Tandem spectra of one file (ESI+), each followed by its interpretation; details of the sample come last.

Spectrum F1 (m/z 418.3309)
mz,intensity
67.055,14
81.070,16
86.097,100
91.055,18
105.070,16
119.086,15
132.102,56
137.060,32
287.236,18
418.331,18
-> Ion C26H44NO3+, likely [M+H]+ of C26H43NO3; structure open. Likely class: Carboxylic acids and derivatives. Confidence 0.96. Eluted at 3.3 min.
Fragment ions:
  418.331 = C26H44NO3+ (precursor)
  287.236 = C20H31O+ (loss of C6H13NO2)
  137.060 = C8H9O2+
  132.102 = C6H14NO2+
  119.086 = C9H11+
  105.070 = C8H9+
  91.055 = C7H7+
  86.097 = C5H12N+
  81.070 = C6H9+
  67.055 = C5H7+

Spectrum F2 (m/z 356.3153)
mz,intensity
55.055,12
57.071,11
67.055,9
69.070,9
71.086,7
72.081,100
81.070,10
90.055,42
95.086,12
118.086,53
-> Ion C21H42NO3+, likely [M+H]+ of C21H41NO3; structure open. Likely class: Carboxylic acids and derivatives. Confidence 0.97. Eluted at 3.3 min.
Fragment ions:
  118.086 = C5H12NO2+
  95.086 = C7H11+
  90.055 = C3H8NO2+
  81.070 = C6H9+
  72.081 = C4H10N+
  71.086 = C5H11+
  69.070 = C5H9+
  67.055 = C5H7+
  57.071 = C4H9+
  55.055 = C4H7+

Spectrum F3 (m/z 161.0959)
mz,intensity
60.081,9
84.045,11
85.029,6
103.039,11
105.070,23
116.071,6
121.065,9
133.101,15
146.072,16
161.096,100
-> Ion formula C11H13O+; adduct and structure open. Confidence 0.98. Eluted at 3.3 min.
Fragment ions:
  161.096 = C11H13O+ (precursor)
  146.072 = C10H10O+•
  133.101 = C10H13+ (loss of CO)
  121.065 = C8H9O+ (loss of C3H4)
  105.070 = C8H9+ (loss of C3H4O)

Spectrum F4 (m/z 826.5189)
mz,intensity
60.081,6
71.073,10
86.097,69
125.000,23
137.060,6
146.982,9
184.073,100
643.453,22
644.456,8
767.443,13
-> Ion formula C42H78NNaO11P+; adduct and structure open. Likely class: Glycerophospholipids. Confidence 0.93. Eluted at 3.3 min.
Fragment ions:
  643.453 = C39H64O5P+ (loss of C3H14NNaO6)
  146.982 = C2H5NaO4P+
  137.060 = C8H9O2+
  86.097 = C5H12N+
  60.081 = C3H10N+

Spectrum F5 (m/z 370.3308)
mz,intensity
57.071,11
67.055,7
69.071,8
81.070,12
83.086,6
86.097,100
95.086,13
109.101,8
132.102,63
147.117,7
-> Ion C22H44NO3+, likely [M+H]+ of C22H43NO3; structure open. Likely class: Carboxylic acids and derivatives. Confidence 0.96. Eluted at 3.3 min.
Fragment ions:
  147.117 = C11H15+
  132.102 = C6H14NO2+
  109.101 = C8H13+
  95.086 = C7H11+
  86.097 = C5H12N+
  83.086 = C6H11+
  81.070 = C6H9+
  69.071 = C5H9+
  67.055 = C5H7+
  57.071 = C4H9+
Ranked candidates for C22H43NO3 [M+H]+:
  Leu-C16:0, CCCCCCCCCCCCCCCC(=O)NC(CC(C)C)C(=O)O (0.30)
  N-Palmitoyl isoleucine, CCCCCCCCCCCCCCCC(=O)NC(C(=O)O)C(C)CC (0.09)
  none of these (0.61)

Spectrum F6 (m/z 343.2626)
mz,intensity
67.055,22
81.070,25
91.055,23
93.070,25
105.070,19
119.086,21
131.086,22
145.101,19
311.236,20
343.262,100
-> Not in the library, but it fragments like FA 22:6 offset by +14.0157 = +CH2. 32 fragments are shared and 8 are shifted. Formula C23H34O2, [M+H]+. Most simply one more CH2 (methylated form or homolog), position undetermined. The scaffold is a hypothesis. Eluted at 3.4 min.
Fragment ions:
  343.262 = C23H35O2+ (precursor)
  311.236 = C22H31O+ (loss of CH4O)
  145.101 = C11H13+ (loss of C12H22O2)
  131.086 = C10H11+
  119.086 = C9H11+
  105.070 = C8H9+
  93.070 = C7H9+
  91.055 = C7H7+
  81.070 = C6H9+
  67.055 = C5H7+

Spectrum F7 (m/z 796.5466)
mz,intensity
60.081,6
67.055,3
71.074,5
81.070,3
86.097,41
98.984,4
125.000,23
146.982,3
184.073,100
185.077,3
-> Ion formula C42H80NNaO9P+; adduct and structure open. Another ion of the same compound would help confirm this. Confidence 0.92. Eluted at 3.5 min.
Fragment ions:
  86.097 = C5H12N+
  60.081 = C3H10N+

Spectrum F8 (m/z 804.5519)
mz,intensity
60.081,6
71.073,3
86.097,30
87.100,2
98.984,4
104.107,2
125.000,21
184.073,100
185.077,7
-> phosphatidylcholine; PC 38:7; C46H78NO8P; [M+H]+. Eluted at 3.6 min.
Fragment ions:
  184.073 = C5H15NO4P+
  125.000 = C2H6O4P+
  86.097 = C5H12N+
  60.081 = C3H10N+

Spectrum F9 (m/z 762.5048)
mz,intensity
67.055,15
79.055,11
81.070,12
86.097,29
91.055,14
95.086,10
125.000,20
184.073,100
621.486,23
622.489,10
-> Ion formula C41H74NNaO8P+; adduct and structure open. Likely class: Glycerophospholipids. Another ion of the same compound would help confirm this. Confidence 0.93. Eluted at 3.6 min.
Fragment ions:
  621.486 = C39H66NaO4+ (loss of C2H8NO4P)
  95.086 = C7H11+
  91.055 = C7H7+
  86.097 = C5H12N+
  81.070 = C6H9+
  79.055 = C6H7+
  67.055 = C5H7+

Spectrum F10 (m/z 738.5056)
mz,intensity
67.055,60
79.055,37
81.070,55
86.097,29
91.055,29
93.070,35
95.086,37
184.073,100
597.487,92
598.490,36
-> Ion formula C41H73NO8P+; adduct and structure open. Likely class: Glycerophospholipids. Confidence 0.98. Eluted at 3.6 min.
Fragment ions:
  184.073 = C5H15NO4P+
  95.086 = C7H11+
  93.070 = C7H9+
  91.055 = C7H7+
  86.097 = C5H12N+
  81.070 = C6H9+
  79.055 = C6H7+
  67.055 = C5H7+

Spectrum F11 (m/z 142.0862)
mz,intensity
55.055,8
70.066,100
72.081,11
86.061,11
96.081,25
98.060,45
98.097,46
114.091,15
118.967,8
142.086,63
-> Ion formula C7H12NO2+; adduct and structure open. Confidence 0.99. Eluted at 3.7 min.
Fragment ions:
  142.086 = C7H12NO2+ (precursor)
  114.091 = C6H12NO+ (loss of CO)
  98.097 = C6H12N+ (loss of CO2)
  98.060 = C5H8NO+ (loss of C2H4O)
  96.081 = C6H10N+ (loss of CH2O2)
  86.061 = C4H8NO+ (loss of C3H4O)
  72.081 = C4H10N+ (loss of C3H2O2)
  70.066 = C4H8N+ (loss of C3H4O2)
  55.055 = C4H7+ (loss of C3H5NO2)

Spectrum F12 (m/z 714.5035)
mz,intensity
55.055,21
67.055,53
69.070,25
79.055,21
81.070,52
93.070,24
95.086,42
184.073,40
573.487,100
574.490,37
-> Ion formula C39H73NO8P+; adduct and structure open. Likely class: Glycerophospholipids. Confidence 1.00. Eluted at 3.7 min.
Fragment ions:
  573.487 = C37H65O4+ (loss of C2H8NO4P)
  184.073 = C5H15NO4P+
  95.086 = C7H11+
  93.070 = C7H9+
  81.070 = C6H9+
  79.055 = C6H7+
  69.070 = C5H9+
  67.055 = C5H7+
  55.055 = C4H7+

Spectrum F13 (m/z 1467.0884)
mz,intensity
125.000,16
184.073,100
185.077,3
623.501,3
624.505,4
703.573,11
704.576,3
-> Not annotated. Eluted at 3.8 min.

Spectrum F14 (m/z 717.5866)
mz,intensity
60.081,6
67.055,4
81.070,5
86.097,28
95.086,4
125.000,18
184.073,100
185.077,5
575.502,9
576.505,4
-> Lipid: SM 35:1;O2 (C40H81N2O6P, [M+H]+). Eluted at 3.8 min.
Fragment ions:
  184.073 = C5H15NO4P+
  125.000 = C2H6O4P+
  95.086 = C7H11+
  86.097 = C5H12N+
  81.070 = C6H9+
  67.055 = C5H7+
  60.081 = C3H10N+

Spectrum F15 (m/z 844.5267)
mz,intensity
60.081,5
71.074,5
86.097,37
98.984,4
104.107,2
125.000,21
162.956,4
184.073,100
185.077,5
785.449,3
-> Not annotated. Eluted at 3.8 min.

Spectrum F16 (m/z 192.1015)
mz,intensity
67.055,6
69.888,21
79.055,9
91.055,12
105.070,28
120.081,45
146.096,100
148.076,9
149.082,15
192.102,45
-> Ion formula C11H14NO2+; adduct and structure open. Confidence 1.00. Eluted at 3.9 min.
Fragment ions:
  192.102 = C11H14NO2+ (precursor)
  148.076 = C9H10NO+ (loss of C2H4O)
  146.096 = C10H12N+ (loss of CH2O2)
  120.081 = C8H10N+ (loss of C3H4O2)
  105.070 = C8H9+ (loss of C3H5NO2)
  91.055 = C7H7+ (loss of C4H7NO2)
  79.055 = C6H7+ (loss of C5H7NO2)
  67.055 = C5H7+ (loss of C6H7NO2)

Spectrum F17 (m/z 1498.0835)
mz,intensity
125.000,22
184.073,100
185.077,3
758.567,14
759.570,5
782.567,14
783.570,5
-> Unassigned. Eluted at 3.9 min.

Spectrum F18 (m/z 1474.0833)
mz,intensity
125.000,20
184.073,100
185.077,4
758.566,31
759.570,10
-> Not annotated. Eluted at 3.9 min.

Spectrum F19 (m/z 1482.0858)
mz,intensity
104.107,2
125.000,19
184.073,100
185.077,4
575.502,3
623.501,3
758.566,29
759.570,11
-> No annotation. Eluted at 4.0 min.

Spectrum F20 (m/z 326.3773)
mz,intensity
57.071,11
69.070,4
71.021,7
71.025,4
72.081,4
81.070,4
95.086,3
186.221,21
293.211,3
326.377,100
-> Ion formula C22H48N+; adduct and structure open. Confidence 0.94. Eluted at 4.0 min.
Fragment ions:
  326.377 = C22H48N+ (precursor)
  186.221 = C12H28N+ (loss of C10H20)
  72.081 = C4H10N+
  69.070 = C5H9+
  57.071 = C4H9+

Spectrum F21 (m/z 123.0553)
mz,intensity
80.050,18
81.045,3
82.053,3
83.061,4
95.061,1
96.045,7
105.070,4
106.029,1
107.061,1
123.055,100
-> Ion formula C6H7N2O+; adduct and structure open. Likely class: Pyridines and derivatives. Confidence 1.00. Eluted at 4.0 min.
Fragment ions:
  123.055 = C6H7N2O+ (precursor)
  106.029 = C6H4NO+ (loss of NH3)
  96.045 = C5H6NO+ (loss of HCN)
  95.061 = C5H7N2+ (loss of CO)
  81.045 = C4H5N2+ (loss of C2H2O)
  80.050 = C5H6N+ (loss of HNCO)

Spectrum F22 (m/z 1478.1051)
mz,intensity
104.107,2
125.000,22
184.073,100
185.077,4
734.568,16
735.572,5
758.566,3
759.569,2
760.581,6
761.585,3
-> Unassigned. Eluted at 4.2 min.

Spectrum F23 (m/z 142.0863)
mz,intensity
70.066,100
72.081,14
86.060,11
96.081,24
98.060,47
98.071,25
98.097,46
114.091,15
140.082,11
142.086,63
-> Ion formula C7H12NO2+; adduct and structure open. Confidence 0.99. Eluted at 4.2 min.
Fragment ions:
  142.086 = C7H12NO2+ (precursor)
  114.091 = C6H12NO+ (loss of CO)
  98.097 = C6H12N+ (loss of CO2)
  98.060 = C5H8NO+ (loss of C2H4O)
  96.081 = C6H10N+ (loss of CH2O2)
  86.060 = C4H8NO+ (loss of C3H4O)
  72.081 = C4H10N+ (loss of C3H2O2)
  70.066 = C4H8N+ (loss of C3H4O2)

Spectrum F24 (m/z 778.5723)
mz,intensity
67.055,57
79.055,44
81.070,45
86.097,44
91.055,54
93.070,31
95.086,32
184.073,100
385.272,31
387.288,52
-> Ion C45H81NO7P+, likely [M+H]+ of C45H80NO7P; structure open. Likely class: Glycerophospholipids. Confidence 0.94. Eluted at 4.3 min.
Fragment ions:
  385.272 = C18H42O6P+
  184.073 = C5H15NO4P+
  95.086 = C7H11+
  93.070 = C7H9+
  91.055 = C7H7+
  86.097 = C5H12N+
  81.070 = C6H9+
  79.055 = C6H7+
  67.055 = C5H7+

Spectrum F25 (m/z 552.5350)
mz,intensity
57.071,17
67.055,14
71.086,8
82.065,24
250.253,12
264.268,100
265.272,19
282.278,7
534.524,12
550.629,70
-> Fragments are those of a ceramide. Mass fits Cer 18:1;O2/17:0, C35H69NO3, as [M+H]+. Eluted at 4.3 min.
Fragment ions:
  534.524 = C35H68NO2+ (loss of H2O)
  264.268 = C18H34N+
  250.253 = C17H32N+
  82.065 = C5H8N+
  71.086 = C5H11+
  67.055 = C5H7+
  57.071 = C4H9+

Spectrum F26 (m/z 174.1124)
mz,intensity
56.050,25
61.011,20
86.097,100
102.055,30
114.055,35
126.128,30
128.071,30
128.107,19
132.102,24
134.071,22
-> Ion C8H16NO3+, likely [M+H]+ of C8H15NO3; structure open. Likely class: Carboxylic acids and derivatives. Confidence 1.00. Eluted at 4.6 min.
Fragment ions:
  132.102 = C6H14NO2+ (loss of C2H2O)
  128.107 = C7H14NO+ (loss of CH2O2)
  128.071 = C6H10NO2+ (loss of C2H6O)
  114.055 = C5H8NO2+ (loss of C3H8O)
  102.055 = C4H8NO2+ (loss of C4H8O)
  86.097 = C5H12N+ (loss of C3H4O3)
  56.050 = C3H6N+ (loss of C5H10O3)
Ranked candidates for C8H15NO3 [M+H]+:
  N-acetyl-l-leucine, CC(=O)NC(CC(C)C)C(=O)O (0.48)
  N-Acetyl-allo-isoleucine, CCC(C)C(NC(C)=O)C(=O)O (0.04)
  N-acetyl-d-norleucine, CCCCC(NC(C)=O)C(=O)O (0.04)
  none of these (0.44)

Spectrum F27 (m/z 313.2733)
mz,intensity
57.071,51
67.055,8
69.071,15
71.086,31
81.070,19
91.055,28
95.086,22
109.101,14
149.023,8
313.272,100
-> No annotation. Eluted at 4.6 min.

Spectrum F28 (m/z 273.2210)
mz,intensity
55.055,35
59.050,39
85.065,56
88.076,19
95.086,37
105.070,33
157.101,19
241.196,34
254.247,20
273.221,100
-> Ion formula C19H29O+; adduct and structure open. Confidence 0.99. Eluted at 4.7 min.
Fragment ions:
  273.221 = C19H29O+ (precursor)
  241.196 = C18H25+ (loss of CH4O)
  157.101 = C12H13+ (loss of C7H16O)
  105.070 = C8H9+ (loss of C11H20O)
  95.086 = C7H11+ (loss of C12H18O)
  85.065 = C5H9O+ (loss of C14H20)
  59.050 = C3H7O+
  55.055 = C4H7+

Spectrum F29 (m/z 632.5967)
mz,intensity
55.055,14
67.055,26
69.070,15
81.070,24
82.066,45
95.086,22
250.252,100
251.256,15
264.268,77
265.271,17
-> [M+H]+ of Cer 41:3;O2, C41H77NO3 (rule-based lipid annotation). Eluted at 4.7 min.
Fragment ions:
  264.268 = C18H34N+
  95.086 = C7H11+
  82.066 = C5H8N+
  81.070 = C6H9+
  69.070 = C5H9+
  67.055 = C5H7+
  55.055 = C4H7+

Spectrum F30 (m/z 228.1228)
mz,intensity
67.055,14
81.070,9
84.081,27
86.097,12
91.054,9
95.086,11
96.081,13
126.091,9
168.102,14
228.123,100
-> Ion formula C11H18NO4+; adduct and structure open. Confidence 0.95. Eluted at 4.7 min.
Fragment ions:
  228.123 = C11H18NO4+ (precursor)
  168.102 = C9H14NO2+ (loss of C2H4O2)
  126.091 = C7H12NO+ (loss of C4H6O3)
  96.081 = C6H10N+ (loss of C5H8O4)
  95.086 = C7H11+ (loss of C4H7NO4)
  91.054 = C7H7+ (loss of C4H11NO4)
  86.097 = C5H12N+ (loss of C6H6O4)
  84.081 = C5H10N+ (loss of C6H8O4)
  81.070 = C6H9+ (loss of C5H9NO4)
  67.055 = C5H7+ (loss of C6H11NO4)

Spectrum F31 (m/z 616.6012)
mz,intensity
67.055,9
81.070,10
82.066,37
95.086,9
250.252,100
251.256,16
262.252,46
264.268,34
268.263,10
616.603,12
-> Fragments are those of a ceramide. Mass fits Cer 41:2;O2, C41H79NO3, as [M+H-H2O]+. Sum composition; the individual chains are not resolved. Eluted at 5.0 min.
Fragment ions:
  616.603 = C41H78NO2+ (precursor)
  264.268 = C18H34N+
  250.252 = C17H32N+
  95.086 = C7H11+
  82.066 = C5H8N+
  81.070 = C6H9+
  67.055 = C5H7+

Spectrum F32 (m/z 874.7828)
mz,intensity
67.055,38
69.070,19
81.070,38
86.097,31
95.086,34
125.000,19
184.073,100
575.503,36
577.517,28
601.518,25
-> Precursor ion composition C55H104NO6+; no structure assigned. Eluted at 5.1 min.
Fragment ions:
  601.518 = C39H69O4+
  575.503 = C37H67O4+
  184.073 = C9H12O4+•
  95.086 = C7H11+
  86.097 = C5H12N+
  81.070 = C6H9+
  69.070 = C5H9+
  67.055 = C5H7+

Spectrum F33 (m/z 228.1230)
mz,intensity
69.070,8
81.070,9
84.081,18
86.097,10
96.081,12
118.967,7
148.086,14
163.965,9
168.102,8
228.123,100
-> Ion formula C11H18NO4+; adduct and structure open. Confidence 0.95. Eluted at 5.4 min.
Fragment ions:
  228.123 = C11H18NO4+ (precursor)
  168.102 = C9H14NO2+ (loss of C2H4O2)
  96.081 = C6H10N+ (loss of C5H8O4)
  86.097 = C5H12N+ (loss of C6H6O4)
  84.081 = C5H10N+ (loss of C6H8O4)
  81.070 = C6H9+ (loss of C5H9NO4)
  69.070 = C5H9+ (loss of C6H9NO4)

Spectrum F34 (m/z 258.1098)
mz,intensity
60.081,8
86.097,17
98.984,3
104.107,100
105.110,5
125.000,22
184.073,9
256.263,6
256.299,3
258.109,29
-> Unknown. Eluted at 5.6 min.

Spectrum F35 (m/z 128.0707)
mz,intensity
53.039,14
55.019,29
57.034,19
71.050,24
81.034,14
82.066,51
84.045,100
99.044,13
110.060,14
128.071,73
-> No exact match. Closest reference: Monomethyl glutaric acid, COC(=O)CCCC(=O)O ([M+H-H2O]+ 129.0546), shifted by -0.9840 (+HN -O). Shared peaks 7, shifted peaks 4. That gives C6H10NO2+. The scaffold is a hypothesis. Eluted at 6.1 min.
Fragment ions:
  128.071 = C6H10NO2+ (precursor)
  110.060 = C6H8NO+ (loss of H2O)
  99.044 = C5H7O2+ (loss of CH3N)
  84.045 = C4H6NO+ (loss of C2H4O)
  82.066 = C5H8N+ (loss of CH2O2)
  81.034 = C5H5O+ (loss of CH5NO)
  71.050 = C4H7O+ (loss of C2H3NO)
  57.034 = C3H5O+ (loss of C3H5NO)
  55.019 = C3H3O+ (loss of C3H7NO)
  53.039 = C4H5+ (loss of C2H5NO2)

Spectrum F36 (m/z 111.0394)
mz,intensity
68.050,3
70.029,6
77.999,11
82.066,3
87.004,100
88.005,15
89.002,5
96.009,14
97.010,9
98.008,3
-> No confident match or formula. Eluted at 6.1 min.

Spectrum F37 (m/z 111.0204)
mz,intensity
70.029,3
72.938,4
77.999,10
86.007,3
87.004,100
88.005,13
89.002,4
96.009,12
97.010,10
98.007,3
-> Unassigned. Eluted at 6.3 min.

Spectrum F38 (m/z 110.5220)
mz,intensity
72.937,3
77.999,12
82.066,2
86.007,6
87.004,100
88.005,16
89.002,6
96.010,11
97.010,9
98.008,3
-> Not annotated. Eluted at 6.3 min.

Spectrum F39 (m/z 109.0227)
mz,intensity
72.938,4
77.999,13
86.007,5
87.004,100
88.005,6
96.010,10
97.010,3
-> No confident match or formula. Eluted at 6.4 min.

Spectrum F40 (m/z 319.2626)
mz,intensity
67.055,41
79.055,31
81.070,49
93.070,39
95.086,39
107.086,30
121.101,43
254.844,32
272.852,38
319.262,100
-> Ion formula C21H35O2+; adduct and structure open. Confidence 1.00. Eluted at 6.4 min.
Fragment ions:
  319.262 = C21H35O2+ (precursor)
  121.101 = C9H13+ (loss of C12H22O2)
  107.086 = C8H11+
  95.086 = C7H11+
  93.070 = C7H9+
  81.070 = C6H9+
  79.055 = C6H7+
  67.055 = C5H7+

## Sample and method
Organism: Mus musculus
Mass spectrometer: Q Exactive Plus
Sample metadata: health: acute Chagas disease; treatment: infected, vehicle (water); time: 17 days after infection; strain: C3H/HeJ; material: liver; method: C8 column, positive mode, Q Exactive Plus
Study: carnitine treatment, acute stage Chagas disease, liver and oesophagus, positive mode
